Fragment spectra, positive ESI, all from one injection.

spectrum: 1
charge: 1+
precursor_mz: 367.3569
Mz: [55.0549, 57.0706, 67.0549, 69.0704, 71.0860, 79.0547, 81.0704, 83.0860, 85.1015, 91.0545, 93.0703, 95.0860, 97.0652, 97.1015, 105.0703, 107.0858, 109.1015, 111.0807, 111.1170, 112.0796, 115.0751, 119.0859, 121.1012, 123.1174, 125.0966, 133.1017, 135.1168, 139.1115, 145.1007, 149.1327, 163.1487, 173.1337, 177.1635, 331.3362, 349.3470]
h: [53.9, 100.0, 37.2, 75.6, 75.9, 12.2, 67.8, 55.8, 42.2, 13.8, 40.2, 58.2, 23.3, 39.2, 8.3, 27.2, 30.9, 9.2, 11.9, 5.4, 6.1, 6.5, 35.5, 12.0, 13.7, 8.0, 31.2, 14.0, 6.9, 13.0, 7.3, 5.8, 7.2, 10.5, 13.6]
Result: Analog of FA 22:1; mass difference +28.0313, +C2H4. Ion C24H47O2+, neutral C24H46O2. Likely change: C2H4 more (chain two carbons longer, or two methyls). The link is tentative. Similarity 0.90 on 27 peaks. RT = 8.9 min.
Peak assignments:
m/z 55.0549 C4H7+
m/z 57.0706 C4H9+
m/z 67.0549 C5H7+
m/z 69.0704 C5H9+
m/z 71.0860 C5H11+
m/z 79.0547 C6H7+
m/z 81.0704 C6H9+
m/z 83.0860 C6H11+
m/z 85.1015 C6H13+
m/z 93.0703 C7H9+
m/z 95.0860 C7H11+
m/z 97.0652 C6H9O+
m/z 97.1015 C7H13+
m/z 107.0858 C8H11+
m/z 109.1015 C8H13+
m/z 111.0807 C7H11O+
m/z 111.1170 C8H15+
m/z 121.1012 C9H13+
m/z 123.1174 C9H15+
m/z 125.0966 C8H13O+
m/z 135.1168 C10H15+
m/z 139.1115 C9H15O+
m/z 149.1327 C11H17+
m/z 163.1487 C12H19+
m/z 177.1635 C13H21+
m/z 331.3362 C24H43+ (2 H2O lost)
m/z 349.3470 C24H45O+ (H2O lost)

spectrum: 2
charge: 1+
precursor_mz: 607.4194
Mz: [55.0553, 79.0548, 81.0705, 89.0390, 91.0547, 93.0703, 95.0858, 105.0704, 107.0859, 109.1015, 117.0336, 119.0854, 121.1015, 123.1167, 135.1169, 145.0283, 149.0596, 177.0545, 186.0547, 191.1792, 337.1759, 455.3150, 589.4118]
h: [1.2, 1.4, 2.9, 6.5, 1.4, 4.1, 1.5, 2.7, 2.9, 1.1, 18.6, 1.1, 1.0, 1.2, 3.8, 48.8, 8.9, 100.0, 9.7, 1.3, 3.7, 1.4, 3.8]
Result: Likely formula C35H58O8 ([M+H]+, ion C35H59O8+). Estimated probability 0.98. RT = 8.8 min.
Peak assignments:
m/z 89.0390 C7H5+
m/z 93.0703 C7H9+
m/z 117.0336 C8H5O+
m/z 145.0283 C9H5O2+
m/z 149.0596 C9H9O2+
m/z 177.0545 C10H9O3+
Structure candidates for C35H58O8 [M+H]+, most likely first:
0.19 COc1cc(C=CC(=O)OCCCCCCCCCCCCCCCCCCCCCC(=O)OCC(O)CO)ccc1O (in silico)
0.81 other

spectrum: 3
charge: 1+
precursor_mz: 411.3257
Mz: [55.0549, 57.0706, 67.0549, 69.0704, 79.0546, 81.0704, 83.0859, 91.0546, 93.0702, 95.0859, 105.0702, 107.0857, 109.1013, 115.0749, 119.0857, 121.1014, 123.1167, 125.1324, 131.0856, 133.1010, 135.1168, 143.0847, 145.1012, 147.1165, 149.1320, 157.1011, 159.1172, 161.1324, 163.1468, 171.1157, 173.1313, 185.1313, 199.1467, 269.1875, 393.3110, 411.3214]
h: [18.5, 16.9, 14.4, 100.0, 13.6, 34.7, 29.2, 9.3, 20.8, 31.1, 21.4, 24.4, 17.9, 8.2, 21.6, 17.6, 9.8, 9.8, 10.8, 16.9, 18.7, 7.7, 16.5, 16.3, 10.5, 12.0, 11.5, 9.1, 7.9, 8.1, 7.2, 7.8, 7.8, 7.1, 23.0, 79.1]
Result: Level 3: related to the [M+H]+ ion of ergocalciferol, C=C1CCC(O)CC1=CC=C1CCCC2(C)C1CCC2C(C)C=CC(C)C(C)C, with +O -H2 (+13.9793 Da). Likely C28H42O2, observed as [M+H]+. Reads as CH2 oxidized to a carbonyl. Treat the relationship as a lead only. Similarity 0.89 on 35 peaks. RT = 8.8 min.
Peak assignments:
m/z 55.0549 C4H7+
m/z 57.0706 C4H9+
m/z 67.0549 C5H7+
m/z 69.0704 C5H9+
m/z 79.0546 C6H7+
m/z 81.0704 C6H9+
m/z 83.0859 C6H11+
m/z 91.0546 C7H7+
m/z 93.0702 C7H9+
m/z 95.0859 C7H11+
m/z 105.0702 C8H9+
m/z 107.0857 C8H11+
m/z 109.1013 C8H13+
m/z 119.0857 C9H11+
m/z 121.1014 C9H13+
m/z 123.1167 C9H15+
m/z 125.1324 C9H17+
m/z 131.0856 C10H11+
m/z 133.1010 C10H13+
m/z 135.1168 C10H15+
m/z 145.1012 C11H13+
m/z 147.1165 C11H15+
m/z 149.1320 C11H17+
m/z 157.1011 C12H13+
m/z 159.1172 C12H15+
m/z 161.1324 C12H17+
m/z 411.3214 C28H43O2+ precursor

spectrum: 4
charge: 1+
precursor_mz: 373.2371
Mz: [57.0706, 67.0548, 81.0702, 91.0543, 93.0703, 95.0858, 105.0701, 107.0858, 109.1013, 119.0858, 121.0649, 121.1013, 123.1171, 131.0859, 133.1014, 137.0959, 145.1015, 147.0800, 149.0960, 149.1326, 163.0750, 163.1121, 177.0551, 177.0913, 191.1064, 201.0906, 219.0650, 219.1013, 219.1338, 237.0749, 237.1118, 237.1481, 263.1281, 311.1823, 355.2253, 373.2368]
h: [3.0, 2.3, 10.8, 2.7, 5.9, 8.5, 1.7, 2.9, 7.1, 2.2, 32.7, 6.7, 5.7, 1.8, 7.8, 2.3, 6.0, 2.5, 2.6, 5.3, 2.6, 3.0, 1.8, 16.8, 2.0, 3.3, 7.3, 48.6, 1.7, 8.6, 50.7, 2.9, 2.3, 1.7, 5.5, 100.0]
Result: The ion is C23H33O4+. Estimated probability 1.00. RT = 8.8 min.
Peak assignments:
m/z 57.0706 C4H9+
m/z 67.0548 C5H7+
m/z 81.0702 C6H9+
m/z 91.0543 C7H7+
m/z 93.0703 C7H9+
m/z 95.0858 C7H11+
m/z 107.0858 C8H11+
m/z 109.1013 C8H13+
m/z 119.0858 C9H11+
m/z 121.0649 C8H9O+
m/z 121.1013 C9H13+
m/z 123.1171 C9H15+
m/z 133.1014 C10H13+
m/z 137.0959 C9H13O+
m/z 145.1015 C11H13+
m/z 147.0800 C10H11O+
m/z 149.0960 C10H13O+
m/z 149.1326 C11H17+
m/z 163.0750 C10H11O2+
m/z 163.1121 C11H15O+
m/z 177.0913 C11H13O2+
m/z 201.0906 C13H13O2+
m/z 219.0650 C12H11O4+
m/z 219.1013 C13H15O3+
m/z 237.1118 C13H17O4+
m/z 237.1481 C14H21O3+
m/z 263.1281 C15H19O4+
m/z 373.2368 C23H33O4+ precursor

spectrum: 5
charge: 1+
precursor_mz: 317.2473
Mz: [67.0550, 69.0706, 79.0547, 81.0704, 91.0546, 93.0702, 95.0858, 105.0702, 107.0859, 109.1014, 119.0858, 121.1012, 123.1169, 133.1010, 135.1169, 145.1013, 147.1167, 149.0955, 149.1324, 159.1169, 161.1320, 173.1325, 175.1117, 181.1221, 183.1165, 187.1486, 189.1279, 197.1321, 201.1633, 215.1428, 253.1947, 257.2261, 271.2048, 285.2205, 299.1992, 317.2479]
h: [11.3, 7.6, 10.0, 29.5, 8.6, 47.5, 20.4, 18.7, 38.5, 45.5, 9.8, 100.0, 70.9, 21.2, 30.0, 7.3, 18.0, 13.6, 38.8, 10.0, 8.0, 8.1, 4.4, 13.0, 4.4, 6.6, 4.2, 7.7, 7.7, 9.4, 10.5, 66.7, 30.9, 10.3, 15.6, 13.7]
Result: The ion is C21H33O2+. Estimated probability 1.00. RT = 8.8 min.
Peak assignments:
m/z 67.0550 C5H7+
m/z 69.0706 C5H9+
m/z 79.0547 C6H7+
m/z 81.0704 C6H9+
m/z 91.0546 C7H7+
m/z 93.0702 C7H9+
m/z 95.0858 C7H11+
m/z 105.0702 C8H9+
m/z 107.0859 C8H11+
m/z 109.1014 C8H13+
m/z 119.0858 C9H11+
m/z 121.1012 C9H13+
m/z 123.1169 C9H15+
m/z 133.1010 C10H13+
m/z 135.1169 C10H15+
m/z 145.1013 C11H13+
m/z 147.1167 C11H15+
m/z 149.0955 C10H13O+
m/z 149.1324 C11H17+
m/z 159.1169 C12H15+
m/z 161.1320 C12H17+
m/z 173.1325 C13H17+
m/z 175.1117 C12H15O+
m/z 181.1221 C11H17O2+
m/z 187.1486 C14H19+
m/z 189.1279 C13H17O+
m/z 201.1633 C15H21+
m/z 215.1428 C15H19O+
m/z 253.1947 C19H25+ (C2H8O2 lost)
m/z 257.2261 C19H29+ (C2H4O2 lost)
m/z 317.2479 C21H33O2+ precursor

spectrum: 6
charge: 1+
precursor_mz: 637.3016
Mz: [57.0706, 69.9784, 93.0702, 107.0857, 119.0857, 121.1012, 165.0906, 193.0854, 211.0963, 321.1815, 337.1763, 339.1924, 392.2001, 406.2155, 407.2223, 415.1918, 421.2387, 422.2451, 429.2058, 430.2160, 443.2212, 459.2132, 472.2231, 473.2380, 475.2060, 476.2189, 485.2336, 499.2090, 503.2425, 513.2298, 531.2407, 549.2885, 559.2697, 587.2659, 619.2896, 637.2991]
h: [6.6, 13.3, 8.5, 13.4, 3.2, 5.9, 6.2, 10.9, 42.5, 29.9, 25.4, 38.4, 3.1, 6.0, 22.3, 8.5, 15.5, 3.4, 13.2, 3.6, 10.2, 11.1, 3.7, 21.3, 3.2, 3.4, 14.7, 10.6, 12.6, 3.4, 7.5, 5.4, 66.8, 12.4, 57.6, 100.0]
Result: Formula only (level 4): C36H43F2N2O4P, [M+H]+. RT = 8.9 min.
Peak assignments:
m/z 57.0706 C4H9+
m/z 107.0857 C8H11+
m/z 119.0857 C9H11+
m/z 121.1012 C9H13+
m/z 337.1763 C23H23F2+
m/z 339.1924 C23H25F2+
m/z 422.2451 C23H37NO4P+
m/z 430.2160 C24H33NO4P+
m/z 476.2189 C33H28F2N+
m/z 513.2298 C31H34N2O3P+
m/z 531.2407 C31H36N2O4P+
m/z 549.2885 C32H42N2O4P+ (C4H2F2 lost)
m/z 619.2896 C36H42F2N2O3P+ (H2O lost)
m/z 637.2991 C36H44F2N2O4P+ precursor

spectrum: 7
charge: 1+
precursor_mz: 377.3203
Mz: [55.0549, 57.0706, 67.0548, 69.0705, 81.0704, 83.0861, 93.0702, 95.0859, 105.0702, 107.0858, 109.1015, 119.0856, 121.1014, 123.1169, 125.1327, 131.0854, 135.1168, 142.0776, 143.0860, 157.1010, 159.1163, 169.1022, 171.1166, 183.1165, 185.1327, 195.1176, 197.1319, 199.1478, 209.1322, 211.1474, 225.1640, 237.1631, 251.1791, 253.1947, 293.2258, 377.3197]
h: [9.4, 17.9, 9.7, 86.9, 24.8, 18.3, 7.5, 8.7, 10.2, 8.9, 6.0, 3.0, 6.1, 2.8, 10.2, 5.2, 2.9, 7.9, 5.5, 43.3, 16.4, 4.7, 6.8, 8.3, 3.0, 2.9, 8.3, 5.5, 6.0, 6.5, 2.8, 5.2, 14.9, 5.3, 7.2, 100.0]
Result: The ion is C28H41+. Estimated probability 1.00. RT = 8.8 min.
Peak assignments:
m/z 55.0549 C4H7+
m/z 57.0706 C4H9+
m/z 67.0548 C5H7+
m/z 69.0705 C5H9+
m/z 81.0704 C6H9+
m/z 83.0861 C6H11+
m/z 93.0702 C7H9+
m/z 95.0859 C7H11+
m/z 105.0702 C8H9+
m/z 107.0858 C8H11+
m/z 109.1015 C8H13+
m/z 121.1014 C9H13+
m/z 125.1327 C9H17+
m/z 131.0854 C10H11+
m/z 143.0860 C11H11+
m/z 157.1010 C12H13+
m/z 159.1163 C12H15+
m/z 169.1022 C13H13+
m/z 171.1166 C13H15+
m/z 183.1165 C14H15+
m/z 197.1319 C15H17+
m/z 199.1478 C15H19+
m/z 209.1322 C16H17+
m/z 211.1474 C16H19+
m/z 237.1631 C18H21+
m/z 251.1791 C19H23+
m/z 253.1947 C19H25+
m/z 293.2258 C22H29+ (C6H12 lost)
m/z 377.3197 C28H41+ precursor

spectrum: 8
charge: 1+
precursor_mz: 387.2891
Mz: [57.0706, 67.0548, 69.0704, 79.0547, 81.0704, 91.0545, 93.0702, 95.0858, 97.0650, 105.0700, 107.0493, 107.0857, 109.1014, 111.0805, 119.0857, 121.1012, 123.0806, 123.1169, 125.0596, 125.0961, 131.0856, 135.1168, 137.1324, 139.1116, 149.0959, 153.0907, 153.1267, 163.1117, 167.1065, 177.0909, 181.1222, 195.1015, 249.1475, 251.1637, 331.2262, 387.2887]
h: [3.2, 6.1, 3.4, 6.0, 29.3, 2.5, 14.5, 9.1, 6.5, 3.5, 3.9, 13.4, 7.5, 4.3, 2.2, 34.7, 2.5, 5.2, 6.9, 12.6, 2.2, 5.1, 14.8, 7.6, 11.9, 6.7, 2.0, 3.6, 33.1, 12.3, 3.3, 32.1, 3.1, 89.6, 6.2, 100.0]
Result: The ion is C25H39O3+. Estimated probability 0.99. RT = 8.9 min.
Peak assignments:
m/z 67.0548 C5H7+
m/z 79.0547 C6H7+
m/z 81.0704 C6H9+
m/z 93.0702 C7H9+
m/z 95.0858 C7H11+
m/z 97.0650 C6H9O+
m/z 107.0493 C7H7O+
m/z 107.0857 C8H11+
m/z 109.1014 C8H13+
m/z 111.0805 C7H11O+
m/z 121.1012 C9H13+
m/z 123.1169 C9H15+
m/z 125.0596 C7H9O2+
m/z 125.0961 C8H13O+
m/z 135.1168 C10H15+
m/z 137.1324 C10H17+
m/z 139.1116 C9H15O+
m/z 149.0959 C10H13O+
m/z 153.0907 C9H13O2+
m/z 163.1117 C11H15O+
m/z 167.1065 C10H15O2+
m/z 177.0909 C11H13O2+
m/z 195.1015 C11H15O3+
m/z 251.1637 C15H23O3+
m/z 331.2262 C21H31O3+ (C4H8 lost)
m/z 387.2887 C25H39O3+ precursor

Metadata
Acquired on: Q Exactive Plus
State: CA
Extract: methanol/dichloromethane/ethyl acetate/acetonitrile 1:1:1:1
Setting: city: Ladera Ranch
Material: backyard soil
Method: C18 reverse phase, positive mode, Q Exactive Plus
Data set: Universtiy of Oklahoma USA soils 2019
